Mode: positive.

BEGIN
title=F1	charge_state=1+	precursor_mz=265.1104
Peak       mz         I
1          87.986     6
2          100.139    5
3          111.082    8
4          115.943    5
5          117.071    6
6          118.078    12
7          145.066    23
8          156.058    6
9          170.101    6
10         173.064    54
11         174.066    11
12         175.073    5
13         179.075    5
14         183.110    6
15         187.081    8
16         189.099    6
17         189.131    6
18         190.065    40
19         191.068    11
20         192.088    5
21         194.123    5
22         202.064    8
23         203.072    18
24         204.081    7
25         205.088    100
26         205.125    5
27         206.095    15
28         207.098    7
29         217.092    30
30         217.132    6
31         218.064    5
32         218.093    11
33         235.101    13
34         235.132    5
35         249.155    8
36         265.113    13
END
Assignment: Ion formula C14H17O5+; adduct and structure open. Eluted at 3.6 min.

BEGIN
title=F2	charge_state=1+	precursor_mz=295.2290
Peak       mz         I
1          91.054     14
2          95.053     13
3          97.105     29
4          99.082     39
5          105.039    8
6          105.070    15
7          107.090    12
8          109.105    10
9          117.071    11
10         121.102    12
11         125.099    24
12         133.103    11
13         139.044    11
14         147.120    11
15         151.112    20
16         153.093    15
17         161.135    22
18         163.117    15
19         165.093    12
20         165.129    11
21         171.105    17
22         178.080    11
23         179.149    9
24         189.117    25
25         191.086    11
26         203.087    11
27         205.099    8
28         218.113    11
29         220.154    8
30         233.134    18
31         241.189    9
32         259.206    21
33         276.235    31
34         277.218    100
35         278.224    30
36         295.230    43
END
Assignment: Ion formula C18H31O3+; adduct and structure open. Eluted at 4.2 min.

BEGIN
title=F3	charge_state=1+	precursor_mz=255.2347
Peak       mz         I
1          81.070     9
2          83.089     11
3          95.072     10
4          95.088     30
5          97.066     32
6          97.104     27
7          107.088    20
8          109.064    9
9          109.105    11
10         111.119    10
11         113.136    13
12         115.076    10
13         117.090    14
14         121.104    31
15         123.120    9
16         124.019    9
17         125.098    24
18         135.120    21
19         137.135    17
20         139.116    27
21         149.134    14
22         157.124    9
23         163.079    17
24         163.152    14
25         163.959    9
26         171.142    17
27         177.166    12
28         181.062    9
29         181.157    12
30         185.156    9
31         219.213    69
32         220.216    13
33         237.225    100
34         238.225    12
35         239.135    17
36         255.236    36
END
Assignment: Ion formula C16H31O2+; adduct and structure open. Eluted at 5.8 min.
Chance of each structure for C16H30O2 [M+H]+: 5-hexadecanolide, CCCCCCCCCCCC1CCCC(=O)O1, p=0.19 | something else, p=0.81

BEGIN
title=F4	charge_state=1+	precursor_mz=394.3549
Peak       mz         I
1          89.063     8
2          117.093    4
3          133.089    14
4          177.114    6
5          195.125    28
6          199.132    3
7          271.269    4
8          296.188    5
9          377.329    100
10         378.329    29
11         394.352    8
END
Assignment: Ion formula C21H48NO5+; adduct and structure open. Class: Organooxygen compounds. Eluted at 6.8 min.

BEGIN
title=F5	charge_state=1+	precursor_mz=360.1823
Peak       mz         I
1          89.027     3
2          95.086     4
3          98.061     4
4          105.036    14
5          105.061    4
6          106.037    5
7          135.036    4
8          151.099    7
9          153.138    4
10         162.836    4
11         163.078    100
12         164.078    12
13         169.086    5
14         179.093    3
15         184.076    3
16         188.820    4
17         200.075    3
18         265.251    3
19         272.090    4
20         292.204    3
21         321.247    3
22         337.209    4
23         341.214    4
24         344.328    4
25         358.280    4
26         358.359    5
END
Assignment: Ion formula C20H26NO5+; adduct and structure open. Eluted at 7.3 min.

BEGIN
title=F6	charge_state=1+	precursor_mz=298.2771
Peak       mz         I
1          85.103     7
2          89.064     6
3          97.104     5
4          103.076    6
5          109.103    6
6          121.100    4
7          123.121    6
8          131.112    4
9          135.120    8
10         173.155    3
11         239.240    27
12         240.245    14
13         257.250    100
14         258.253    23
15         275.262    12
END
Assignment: Ion formula C18H36NO2+; adduct and structure open. Eluted at 7.7 min.

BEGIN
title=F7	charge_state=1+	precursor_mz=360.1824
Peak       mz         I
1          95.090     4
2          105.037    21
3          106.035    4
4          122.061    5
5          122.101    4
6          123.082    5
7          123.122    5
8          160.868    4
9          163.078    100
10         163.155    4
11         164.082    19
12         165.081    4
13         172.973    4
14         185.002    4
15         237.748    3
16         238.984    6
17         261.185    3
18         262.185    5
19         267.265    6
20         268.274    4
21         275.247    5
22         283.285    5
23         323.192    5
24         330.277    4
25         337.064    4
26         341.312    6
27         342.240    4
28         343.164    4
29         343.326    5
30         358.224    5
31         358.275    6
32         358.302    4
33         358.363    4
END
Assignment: Ion formula C20H26NO5+; adduct and structure open. Eluted at 8.5 min.

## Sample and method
Organism: Homo sapiens
Mass spectrometer: maXis
Study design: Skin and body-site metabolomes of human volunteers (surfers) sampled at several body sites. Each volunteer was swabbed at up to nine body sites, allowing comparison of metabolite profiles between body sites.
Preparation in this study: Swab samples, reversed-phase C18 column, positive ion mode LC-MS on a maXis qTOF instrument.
Method: C18 column, positive mode, maXis
Material: swab, mouth
Title: Surferbiome Morocco
Tags: surferbiome, americangut
